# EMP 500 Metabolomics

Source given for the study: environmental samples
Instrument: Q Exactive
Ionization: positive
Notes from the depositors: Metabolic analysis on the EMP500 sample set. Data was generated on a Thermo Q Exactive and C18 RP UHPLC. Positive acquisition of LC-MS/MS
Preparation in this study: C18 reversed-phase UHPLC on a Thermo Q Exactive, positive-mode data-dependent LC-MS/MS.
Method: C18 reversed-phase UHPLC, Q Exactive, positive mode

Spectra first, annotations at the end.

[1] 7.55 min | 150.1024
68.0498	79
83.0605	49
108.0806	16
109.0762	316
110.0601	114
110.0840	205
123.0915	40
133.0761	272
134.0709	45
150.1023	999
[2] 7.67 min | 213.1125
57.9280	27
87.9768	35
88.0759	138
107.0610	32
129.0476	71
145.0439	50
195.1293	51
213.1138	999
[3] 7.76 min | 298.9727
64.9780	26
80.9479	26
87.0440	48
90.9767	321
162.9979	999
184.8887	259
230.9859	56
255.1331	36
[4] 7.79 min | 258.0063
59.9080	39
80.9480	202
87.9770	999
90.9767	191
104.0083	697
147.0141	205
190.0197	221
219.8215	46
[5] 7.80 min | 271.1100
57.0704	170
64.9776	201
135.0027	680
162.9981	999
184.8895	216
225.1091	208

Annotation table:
1 (150.1024): Ion formula C8H12N3+; adduct and structure open.
Assigned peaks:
- 68.0498 C4H6N+ loss of C4H6N2
- 83.0605 C4H7N2+ loss of C4H5N
- 108.0806 C7H10N+ loss of CH2N2
- 109.0762 C6H9N2+ loss of C2H3N
- 123.0915 C7H11N2+ loss of HCN
- 133.0761 C8H9N2+ loss of NH3
- 134.0709 C7H8N3+ loss of CH4
- 150.1023 C8H12N3+ (precursor)
2 (213.1125): No annotation.
3 (298.9727): Unassigned.
4 (258.0063): Unknown.
5 (271.1100): No confident match or formula.
